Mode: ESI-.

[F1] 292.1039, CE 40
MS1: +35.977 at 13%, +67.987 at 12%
51.8955,46 / 60.9925,220 CHO3- /
88.9877,1000 C2HO4- / 129.9688,62
Annotation: Composition C11H18NO8-; not identified further. RT 4.9 min.

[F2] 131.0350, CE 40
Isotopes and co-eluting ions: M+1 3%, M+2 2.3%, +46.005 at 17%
59.0132,238 C2H3O2- / 72.9928,35 /
73.0289,31 / 85.0292,63 C4H5O2- /
87.0448,1000 C4H7O2- / 103.0036,250 C3H3O4-
Annotation: Composition C5H7O4-; not identified further. RT 6.0 min.

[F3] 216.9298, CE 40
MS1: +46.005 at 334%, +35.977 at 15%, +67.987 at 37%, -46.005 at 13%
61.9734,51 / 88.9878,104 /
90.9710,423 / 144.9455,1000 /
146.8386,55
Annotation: No annotation. RT 4.2 min.

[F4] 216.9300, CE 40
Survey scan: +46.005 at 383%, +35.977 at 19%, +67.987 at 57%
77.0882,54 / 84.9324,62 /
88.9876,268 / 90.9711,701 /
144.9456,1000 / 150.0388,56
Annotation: Unassigned. RT 4.5 min.

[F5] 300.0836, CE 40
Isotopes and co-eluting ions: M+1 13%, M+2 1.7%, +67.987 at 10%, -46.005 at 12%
52.0185,30 / 59.0133,117 C2H3O2- /
59.0243,68 / 66.0343,48 C4H4N- /
68.0136,237 C3H2NO- / 69.0452,193 C3H5N2- /
72.9927,191 C2HO3- / 84.0452,49 C4H6NO- /
85.0403,174 C3H5N2O- / 93.0456,139 C5H5N2- /
94.0298,150 C5H4NO- / 95.0249,184 C4H3N2O- /
97.0406,311 C4H5N2O- / 121.0407,1000 C6H5N2O- /
122.0362,48 C5H4N3O- / 123.0204,56 C5H3N2O2- /
123.0563,144 C6H7N2O- / 124.0277,125 C5H4N2O2-• /
138.0309,227 C5H4N3O2- / 140.0469,213 C5H6N3O2- /
163.0510,65 C8H7N2O2- / 166.0626,323 C7H8N3O2- /
211.0730,250 C9H11N2O4- / 254.0791,141 C10H12N3O5- /
300.0838,383 C11H14N3O7- (precursor)
Annotation: Composition C11H14N3O7-; not identified further. RT 6.4 min.

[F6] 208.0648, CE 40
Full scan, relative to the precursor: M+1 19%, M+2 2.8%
79.9569,694 / 80.9649,145 HO3S- /
83.0136,69 C4H3O2- / 88.9879,67 C2HO4- /
100.0763,25 / 106.9808,179 C2H3O3S- /
124.0077,66 C2H6NO3S- / 142.0877,27 /
208.0650,1000 C7H14NO4S- (precursor)
Annotation: Likely formula C7H15NO4S ([M-H]-, ion C7H14NO4S-). RT 6.1 min.

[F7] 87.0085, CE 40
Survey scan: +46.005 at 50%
58.9491,40 / 59.0133,51 C2H3O2- /
87.0083,1000 C3H3O3- (precursor)
Annotation: Composition C3H3O3-; not identified further. Possibly formed in the source. RT 5.9 min.

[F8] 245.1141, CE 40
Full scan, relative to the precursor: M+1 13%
82.0298,75 C4H4NO- / 96.9885,71 /
116.0721,1000 C5H10NO2- / 128.0354,763 C5H6NO3- /
133.8595,62
Annotation: Composition C10H17N2O5-; not identified further. Likely class: Carboxylic acids and derivatives. RT 5.9 min.

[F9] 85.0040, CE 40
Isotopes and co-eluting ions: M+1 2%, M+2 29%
57.9928,64 CNO2- / 68.0011,6 C2N2O-• /
85.0039,1000 C2HN2O2- (precursor)
Annotation: Likely formula C2H2N2O2 ([M-H]-, ion C2HN2O2-). RT 6.1 min.
Possible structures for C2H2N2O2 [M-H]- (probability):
  1-cyano-N-hydroxyformamide, N#CC(=O)NO (50%)
  Furoxan, [O-][n+]1ccno1 (7%)
  not listed (43%)

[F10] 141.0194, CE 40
58.0053,190 / 69.0341,752 C4H5O- /
70.0294,53 / 72.9926,89 C2HO3- /
74.0750,32 / 97.0294,1000 C5H5O2- /
98.0246,149 / 114.0200,35 /
115.0401,37 / 141.0196,81 C6H5O4- (precursor)
Annotation: Likely formula C6H6O4 ([M-H]-, ion C6H5O4-). RT 6.3 min.
Possible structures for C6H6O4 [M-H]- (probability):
  4-hydroxymuconic semialdehyde, O=CC=C(O)C=CC(=O)O (12%)
  5-hydroxymethyl-2-furancarboxylic acid, O=C(O)c1ccc(CO)o1 (10%)
  2-hydroxy-6-oxohexa-2,4-dienoic acid, O=CC=CC=C(O)C(=O)O (4%)
  cis,cis-muconic acid, O=C(O)C=CC=CC(=O)O (4%)
  not listed (70%)

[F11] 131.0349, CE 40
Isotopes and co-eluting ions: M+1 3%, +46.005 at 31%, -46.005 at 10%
69.0341,74 C4H5O- / 85.0291,206 C4H5O2- /
87.0448,1000 C4H7O2- / 95.0468,50 /
131.0356,102 C5H7O4- (precursor)
Annotation: Composition C5H7O4-; not identified further. RT 4.7 min.

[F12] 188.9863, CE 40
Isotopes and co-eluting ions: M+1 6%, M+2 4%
79.9569,238 / 80.9649,243 HO3S- /
108.0218,159 C6H4O2-• / 109.0295,1000 C6H5O2- /
144.9231,35 / 188.9866,327 C6H5O5S- (precursor)
Annotation: Composition C6H5O5S-; not identified further. RT 4.1 min.

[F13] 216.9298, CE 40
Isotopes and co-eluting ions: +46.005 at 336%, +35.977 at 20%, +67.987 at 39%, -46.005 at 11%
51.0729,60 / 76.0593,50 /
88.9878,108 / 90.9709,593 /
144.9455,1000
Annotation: No confident match or formula. RT 5.0 min.

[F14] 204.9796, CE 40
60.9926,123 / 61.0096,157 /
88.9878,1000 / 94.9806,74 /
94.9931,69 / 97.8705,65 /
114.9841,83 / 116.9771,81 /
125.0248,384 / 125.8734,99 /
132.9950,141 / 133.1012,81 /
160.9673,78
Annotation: Not annotated. RT 4.1 min.

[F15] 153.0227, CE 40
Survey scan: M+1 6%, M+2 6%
64.9984,75 / 79.9568,100 /
96.9599,1000 HO4S- / 98.9843,44 /
108.9888,108 / 153.0225,868 C4H9O4S- (precursor)
Annotation: Likely formula C4H10O4S ([M-H]-, ion C4H9O4S-). Likely class: Organic sulfuric acids and derivatives. RT 5.5 min.
Possible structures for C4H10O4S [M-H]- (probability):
  Butyl hydrogen sulfate, CCCCOS(=O)(=O)O (29%)
  2-methylpropyl hydrogen sulfate, CC(C)COS(=O)(=O)O (5%)
  not listed (66%)

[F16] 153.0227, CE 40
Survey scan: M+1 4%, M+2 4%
79.9569,52 / 96.9599,1000 HO4S- /
153.0225,389 C4H9O4S- (precursor)
Annotation: Likely formula C4H10O4S ([M-H]-, ion C4H9O4S-). Likely class: Organic sulfuric acids and derivatives. RT 6.0 min.
Possible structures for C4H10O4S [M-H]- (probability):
  Butyl hydrogen sulfate, CCCCOS(=O)(=O)O (29%)
  2-methylpropyl hydrogen sulfate, CC(C)COS(=O)(=O)O (5%)
  not listed (66%)

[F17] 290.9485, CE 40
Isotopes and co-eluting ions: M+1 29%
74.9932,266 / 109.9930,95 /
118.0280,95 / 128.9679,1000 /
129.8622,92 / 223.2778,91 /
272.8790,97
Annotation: Unknown. RT 5.4 min.

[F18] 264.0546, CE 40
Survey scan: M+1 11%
79.9569,253 / 80.9649,44 HO3S- /
90.9711,41 / 96.9600,36 /
106.9808,65 C2H3O3S- / 113.9681,30 /
118.9664,47 / 124.0076,1000 C2H6NO3S- /
144.9456,58 / 153.0226,47 C4H9O4S- /
172.9408,125 / 173.0714,31 /
173.9433,34 / 220.0656,42 C8H14NO4S- /
264.0555,355 C9H14NO6S- (precursor)
Annotation: Likely formula C9H15NO6S ([M-H]-, ion C9H14NO6S-). Likely class: Fatty Acyls. RT 5.9 min.

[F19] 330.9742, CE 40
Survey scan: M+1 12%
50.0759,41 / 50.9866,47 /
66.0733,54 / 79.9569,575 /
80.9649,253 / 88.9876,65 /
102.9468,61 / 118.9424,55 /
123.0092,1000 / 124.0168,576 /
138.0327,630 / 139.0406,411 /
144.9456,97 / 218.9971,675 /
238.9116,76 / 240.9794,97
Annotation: Not annotated. RT 6.3 min.

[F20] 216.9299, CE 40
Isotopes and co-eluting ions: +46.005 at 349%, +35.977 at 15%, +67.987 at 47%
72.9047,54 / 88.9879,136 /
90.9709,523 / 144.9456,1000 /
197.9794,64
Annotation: No annotation. RT 5.6 min.

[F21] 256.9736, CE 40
53.9706,94 / 64.9080,87 /
67.9739,94 / 80.9650,228 HO3S- /
109.0294,1000 C6H5O2- / 134.9149,93 /
138.9653,228 C3NaO5- / 140.0743,103 /
144.9232,191 / 188.9865,901 C6H5O5S- /
219.8452,132 / 221.8416,168
Annotation: Composition C7H6NaO7S-; not identified further. Another ion of the same compound would help confirm this. RT 4.1 min.

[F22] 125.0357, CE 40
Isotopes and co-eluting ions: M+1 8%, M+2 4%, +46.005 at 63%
65.9980,1000 C3NO- / 98.0245,680 C4H4NO2- /
125.0354,675 C5H5N2O2- (precursor)
Annotation: Likely formula C5H6N2O2 ([M-H]-, ion C5H5N2O2-). RT 6.6 min.

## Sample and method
Source: Canis lupus familiaris
Instrument: Thermo Q Exactive Orbitrap
Sample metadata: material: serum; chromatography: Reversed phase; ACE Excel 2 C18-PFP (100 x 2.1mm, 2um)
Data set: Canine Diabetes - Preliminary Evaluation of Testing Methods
